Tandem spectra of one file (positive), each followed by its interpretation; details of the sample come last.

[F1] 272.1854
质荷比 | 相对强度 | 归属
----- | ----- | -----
58.066 | 999 | C3H8N+
59.069 | 38 | 
81.070 | 86 | C6H9+
84.081 | 64 | C5H10N+
84.961 | 32 | 
115.039 | 59 | C5H7O3+
123.117 | 271 | C9H15+
140.144 | 77 | C9H18N+
232.931 | 46 | 
250.942 | 36 | 
272.185 | 819 | precursor
ID: Likely formula C14H25NO4 ([M+H]+, ion C14H26NO4+). Likely class: Fatty Acyls. Eluted at 1.6 min.
Candidates for C14H25NO4 [M+H]+, with the chance of each: COC(=O)CCC(=O)OC1CC(C)(C)NC(C)(C)C1 25%; CC1(C)CC(OC(=O)CCCC(=O)O)CC(C)(C)N1 23%; CC(CC(=O)OC1CC(C)(C)NC(C)(C)C1)C(=O)O 4%; something else 48%

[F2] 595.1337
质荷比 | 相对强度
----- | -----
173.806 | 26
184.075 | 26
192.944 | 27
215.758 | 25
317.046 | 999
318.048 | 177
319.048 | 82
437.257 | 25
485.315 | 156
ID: Not annotated. Eluted at 1.9 min.

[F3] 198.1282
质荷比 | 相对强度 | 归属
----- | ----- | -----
74.097 | 23 | 
88.968 | 22 | 
91.054 | 999 | C7H7+
92.057 | 91 | 
106.065 | 36 | 
128.951 | 100 | 
135.946 | 37 | 
146.961 | 75 | 
153.956 | 25 | 
158.961 | 40 | 
181.101 | 66 | C14H13+ (NH3 lost)
198.128 | 107 | precursor
ID: Ion formula C14H16N+; adduct and structure open. Likely class: Benzene and substituted derivatives. Eluted at 2.2 min.

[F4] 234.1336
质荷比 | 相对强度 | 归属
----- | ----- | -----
83.049 | 29 | 
89.060 | 62 | C4H9O2+
101.060 | 43 | C5H9O2+
102.055 | 72 | 
111.044 | 218 | C6H7O2+
129.055 | 80 | C6H9O3+
155.070 | 305 | C8H11O3+ (C2H9NO2 lost)
156.074 | 29 | 
160.060 | 22 | 
173.081 | 451 | C8H13O4+ (C2H7NO lost)
174.084 | 46 | 
199.097 | 62 | C10H15O4+ (H2O + NH3 lost)
217.107 | 999 | C10H17O5+ (NH3 lost)
218.110 | 138 | 
ID: Ion formula C10H20NO5+; adduct and structure open. Eluted at 2.2 min.

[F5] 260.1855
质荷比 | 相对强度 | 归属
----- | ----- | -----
59.069 | 28 | 
60.082 | 154 | C3H10N+
81.070 | 72 | C6H9+
83.050 | 41 | C5H7O+
84.960 | 48 | 
85.028 | 999 | C4H5O2+
90.977 | 69 | 
91.055 | 33 | 
97.065 | 43 | C6H9O+
99.081 | 39 | 
109.029 | 38 | 
119.086 | 48 | C9H11+
121.103 | 35 | 
122.028 | 49 | 
125.061 | 108 | C7H9O2+
139.112 | 332 | C9H15O+
143.072 | 62 | 
161.098 | 81 | 
165.093 | 47 | 
172.954 | 70 | 
179.108 | 38 | 
189.093 | 65 | 
196.942 | 55 | 
201.115 | 170 | 
207.105 | 50 | 
214.905 | 40 | 
225.116 | 187 | 
236.950 | 40 | 
237.912 | 140 | 
243.125 | 51 | 
260.185 | 466 | precursor
ID: Ion formula C13H26NO4+; adduct and structure open. Likely class: Fatty Acyls. Eluted at 2.0 min.

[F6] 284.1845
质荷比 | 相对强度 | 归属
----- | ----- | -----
57.071 | 51 | C4H9+
60.082 | 137 | C3H10N+
69.071 | 32 | 
81.070 | 86 | C6H9+
83.086 | 46 | C6H11+
85.028 | 999 | C4H5O2+
86.032 | 40 | 
95.086 | 178 | C7H11+
123.082 | 61 | 
135.118 | 41 | C10H15+
193.098 | 39 | 
196.219 | 30 | 
197.082 | 34 | 
206.829 | 32 | 
216.036 | 44 | 
225.114 | 62 | 
250.170 | 48 | 
251.175 | 40 | 
284.186 | 317 | precursor
ID: Ion formula C15H26NO4+; adduct and structure open. Likely class: Fatty Acyls. Eluted at 2.3 min.

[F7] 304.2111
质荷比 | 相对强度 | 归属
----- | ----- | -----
60.082 | 114 | C3H10N+
79.971 | 25 | 
81.071 | 50 | C6H9+
83.086 | 29 | 
85.028 | 999 | C4H5O2+
103.040 | 39 | 
123.118 | 59 | C9H15+
125.097 | 58 | 
130.066 | 102 | 
144.103 | 31 | 
145.041 | 27 | 
145.052 | 154 | 
197.944 | 28 | 
202.110 | 41 | 
226.895 | 29 | 
227.131 | 31 | 
263.905 | 221 | 
304.211 | 629 | precursor
ID: Lipid: CAR 8:0;O (C15H29NO5, [M+H]+). Eluted at 2.3 min.

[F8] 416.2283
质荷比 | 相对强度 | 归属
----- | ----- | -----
58.066 | 25 | 
81.070 | 100 | C6H9+
84.081 | 89 | C5H10N+
95.086 | 25 | 
99.044 | 39 | 
102.091 | 73 | C5H12NO+
115.039 | 80 | C5H7O3+
123.117 | 398 | C9H15+
124.120 | 41 | 
145.050 | 208 | C6H9O4+
159.065 | 127 | C7H11O4+
162.076 | 48 | C6H12NO4+
202.108 | 999 | C9H16NO4+
203.111 | 99 | 
216.123 | 465 | C10H18NO4+
217.126 | 65 | 
228.123 | 34 | 
416.228 | 448 | precursor
ID: Likely formula C20H33NO8 ([M+H]+, ion C20H34NO8+). Eluted at 2.0 min.

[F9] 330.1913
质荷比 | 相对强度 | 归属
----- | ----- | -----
56.050 | 160 | C3H6N+
60.045 | 27 | C2H6NO+
66.892 | 26 | 
70.066 | 55 | C4H8N+
71.086 | 36 | C5H11+
72.081 | 25 | C4H10N+
74.061 | 28 | C3H8NO+
81.071 | 63 | C6H9+
83.050 | 56 | C5H7O+
85.029 | 29 | C4H5O2+
95.086 | 41 | C7H11+
98.061 | 123 | C5H8NO+
100.076 | 122 | C5H10NO+
115.040 | 74 | C5H7O3+
115.884 | 42 | 
116.071 | 261 | C5H10NO2+
123.117 | 258 | C9H15+
142.087 | 32 | 
197.215 | 30 | 
198.149 | 585 | C11H20NO2+
199.154 | 59 | 
233.755 | 32 | 
243.069 | 50 | 
287.058 | 69 | 
305.069 | 32 | 
330.191 | 999 | precursor
ID: Ion formula C16H28NO6+; adduct and structure open. Eluted at 2.2 min.

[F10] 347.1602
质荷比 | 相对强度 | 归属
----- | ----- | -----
112.100 | 46 | 
227.118 | 57 | C14H15N2O+
228.102 | 65 | C14H14NO2+
255.112 | 271 | C15H15N2O2+ (C3H8O3 lost)
256.099 | 39 | 
256.120 | 36 | 
273.095 | 44 | 
273.123 | 999 | C15H17N2O3+ (C3H6O2 lost)
274.110 | 141 | C18H14N2O+•
274.134 | 151 | 
275.112 | 26 | 
287.138 | 115 | C16H19N2O3+ (C2H4O2 lost)
288.127 | 40 | 
303.027 | 31 | 
315.098 | 40 | 
315.133 | 885 | C17H19N2O4+ (CH4O lost)
316.137 | 197 | 
329.149 | 218 | C18H21N2O4+ (H2O lost)
330.158 | 53 | 
347.160 | 866 | precursor
ID: Ion formula C18H23N2O5+; adduct and structure open. Eluted at 2.0 min.

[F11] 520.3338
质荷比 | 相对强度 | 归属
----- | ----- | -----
87.045 | 104 | C4H7O2+
89.060 | 999 | C4H9O2+ (piece *CCOCCO)
90.064 | 22 | 
123.118 | 49 | 
133.086 | 629 | C6H13O3+ (piece *CCOCCOCCO)
134.090 | 86 | 
177.115 | 155 | C11H15NO+•
184.075 | 77 | 
285.188 | 30 | 
315.135 | 32 | 
340.709 | 25 | 
367.209 | 22 | 
391.750 | 39 | 
503.313 | 40 | 
ID: C22H46O12, seen as [M+NH4]+. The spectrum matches undecaethylene glycol, OCCOCCOCCOCCOCCOCCOCCOCCOCCOCCOCCO (MSI level 2). Class: Organic oxygen compounds / Organooxygen compounds. Eluted at 2.3 min.

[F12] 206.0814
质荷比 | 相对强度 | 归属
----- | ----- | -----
73.029 | 46 | 
84.960 | 453 | 
91.043 | 107 | 
102.970 | 105 | 
118.065 | 914 | C8H8N+ (piece *c1c[nH]c2ccccc12)
119.069 | 80 | 
119.076 | 76 | 
120.982 | 34 | 
125.986 | 68 | 
130.065 | 631 | C9H8N+ indolylmethyl (quinolinium)
131.070 | 65 | 
132.081 | 178 | C9H10N+ (piece *Cc1c[nH]c2ccccc12)
133.086 | 26 | 
141.980 | 24 | 
143.997 | 219 | 
144.081 | 158 | C10H10N+ (CH2O3 lost)
145.086 | 25 | 
146.060 | 665 | C9H8NO+ (C2H4O2 lost)
147.063 | 90 | 
160.076 | 999 | C10H10NO+ (CH2O2 lost)
161.079 | 137 | 
162.010 | 30 | 
170.060 | 393 | C11H8NO+ (2 H2O lost)
171.063 | 51 | 
174.988 | 24 | 
180.075 | 24 | 
184.972 | 88 | 
188.047 | 32 | 
188.071 | 995 | C11H10NO2+ (H2O lost)
189.075 | 201 | 
198.063 | 23 | 
206.081 | 628 | precursor
ID: Level 2: Indolelactic acid | C11H11NO3 | [M+H]+ | O=C(O)C(O)Cc1c[nH]c2ccccc12. Class: Organoheterocyclic compounds / Indoles and derivatives. Eluted at 2.2 min.

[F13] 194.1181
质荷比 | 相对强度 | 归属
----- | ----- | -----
58.065 | 142 | C3H8N+
72.938 | 28 | 
89.060 | 93 | 
105.034 | 657 | C7H5O+ (C4H11NO lost)
105.071 | 24 | 
106.038 | 37 | 
107.050 | 32 | C7H7O+ (C4H9NO lost)
108.962 | 48 | 
109.960 | 216 | 
113.964 | 261 | 
118.944 | 19 | 
119.952 | 23 | 
120.081 | 134 | C8H10N+ (C3H6O2 lost)
121.030 | 141 | 
125.965 | 31 | 
126.973 | 20 | 
131.952 | 27 | 
131.975 | 125 | 
135.044 | 476 | C8H7O2+ (C3H9N lost)
136.049 | 29 | 
138.022 | 18 | 
141.972 | 62 | 
142.980 | 61 | 
148.078 | 69 | 
149.061 | 30 | 
149.963 | 95 | 
153.949 | 32 | 
154.943 | 23 | 
167.974 | 19 | 
170.973 | 129 | 
171.961 | 35 | 
172.942 | 19 | 
172.953 | 113 | 
172.980 | 88 | 
190.964 | 48 | 
194.118 | 999 | precursor
ID: Ion formula C11H16NO2+; adduct and structure open. Eluted at 1.9 min.
Candidates for C11H16NO2 [M]+, with the chance of each: benzoyloxymethyl(trimethyl)azanium, C[N+](C)(C)COC(=O)c1ccccc1 30%; something else 70%

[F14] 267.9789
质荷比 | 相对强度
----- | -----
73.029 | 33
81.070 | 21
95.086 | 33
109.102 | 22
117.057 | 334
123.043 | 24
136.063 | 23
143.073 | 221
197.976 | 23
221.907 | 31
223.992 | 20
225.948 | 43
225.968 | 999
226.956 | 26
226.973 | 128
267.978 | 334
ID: Not annotated. Eluted at 2.1 min.

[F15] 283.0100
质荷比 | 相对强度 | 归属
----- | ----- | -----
57.071 | 20 | 
109.065 | 29 | 
117.057 | 203 | C8H7N+•
143.073 | 238 | C10H9N+•
145.054 | 39 | 
158.084 | 86 | 
169.054 | 30 | 
187.065 | 49 | 
195.978 | 21 | 
209.994 | 32 | 
223.949 | 51 | 
223.970 | 943 | C9H7BrNO+ (C2H5NO lost)
224.974 | 108 | 
225.968 | 674 | 
237.005 | 55 | 
239.003 | 37 | 
265.954 | 47 | 
265.980 | 999 | C11H9BrNO2+ (NH3 lost)
266.984 | 188 | 
267.952 | 37 | 
267.978 | 813 | 
ID: Likely formula C11H11BrN2O2 ([M+H]+, ion C11H12BrN2O2+). Likely class: Indoles and derivatives. Eluted at 2.1 min.
Candidates for C11H11BrN2O2 [M+H]+, with the chance of each: 5-Bromo-tryptophan, NC(Cc1c[nH]c2ccc(Br)cc12)C(=O)O 22%; 2-amino-3-(6-bromo-1H-indol-3-yl)propanoic acid, NC(Cc1c[nH]c2cc(Br)ccc12)C(=O)O 21%; something else 57%

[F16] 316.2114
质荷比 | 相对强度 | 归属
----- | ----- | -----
62.060 | 58 | C2H8NO+
81.070 | 55 | C6H9+
84.081 | 25 | 
102.091 | 999 | C5H12NO+
103.095 | 59 | 
115.039 | 38 | 
123.117 | 215 | C9H15+
124.120 | 26 | 
128.107 | 37 | 
316.211 | 439 | precursor
ID: Likely formula C16H29NO5 ([M+H]+, ion C16H30NO5+). Likely class: Fatty Acyls. Eluted at 1.5 min.
Candidates for C16H29NO5 [M+H]+, with the chance of each: COC(=O)CCC(=O)OCCN1C(C)(C)CC(O)CC1(C)C 11%; CC1(C)CC(OC(=O)CCCC(=O)O)CC(C)(C)N1CCO (in silico) 3%; COC(=O)CCC(=O)OC1CC(C)(C)N(CCO)C(C)(C)C1 (in silico) 3%; something else 83%

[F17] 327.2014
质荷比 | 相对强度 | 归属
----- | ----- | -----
89.060 | 999 | C4H9O2+ (piece *CCOCCO)
90.064 | 36 | 
97.984 | 20 | 
119.051 | 31 | 
120.082 | 27 | 
133.086 | 553 | C6H13O3+ (piece *CCOCCOCCO)
136.076 | 599 | 
177.115 | 115 | 
242.830 | 22 | 
263.904 | 179 | 
327.205 | 48 | precursor
ID: C14H30O8, seen as [M+H]+; assigned to heptaethylene glycol, OCCOCCOCCOCCOCCOCCOCCO. Likely class: Organooxygen compounds. Eluted at 1.8 min.
Candidates for C14H30O8 [M+H]+, with the chance of each: heptaethylene glycol, OCCOCCOCCOCCOCCOCCOCCO 94%; something else 6%

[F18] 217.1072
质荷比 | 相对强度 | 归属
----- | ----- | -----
55.055 | 80 | C4H7+
83.049 | 151 | C5H7O+
83.085 | 22 | 
85.065 | 33 | 
87.044 | 22 | 
89.023 | 27 | 
89.060 | 165 | C4H9O2+
101.060 | 161 | C5H9O2+
111.044 | 624 | C6H7O2+
112.048 | 49 | 
127.075 | 46 | C7H11O2+ (C3H6O3 lost)
129.055 | 235 | C6H9O3+ (C4H8O2 lost)
130.058 | 22 | 
147.065 | 22 | 
155.070 | 999 | C8H11O3+ (C2H6O2 lost)
156.074 | 112 | 
173.081 | 926 | C8H13O4+ (C2H4O lost)
174.084 | 103 | 
194.944 | 51 | 
199.097 | 97 | C10H15O4+ (H2O lost)
200.128 | 38 | 
217.107 | 680 | precursor
ID: Ion formula C10H17O5+; adduct and structure open. Eluted at 2.2 min.

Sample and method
Sample origin: Homo sapiens
Mass spectrometer: Q Exactive
Preparation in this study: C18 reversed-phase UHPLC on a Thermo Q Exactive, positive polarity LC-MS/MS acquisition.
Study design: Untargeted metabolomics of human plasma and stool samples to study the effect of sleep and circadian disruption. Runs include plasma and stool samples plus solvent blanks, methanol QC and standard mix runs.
Material: blood plasma
Method: C18 RP-UHPLC, positive mode, Q Exactive
Dataset: ONR HumanStudy
Tags: Sleep
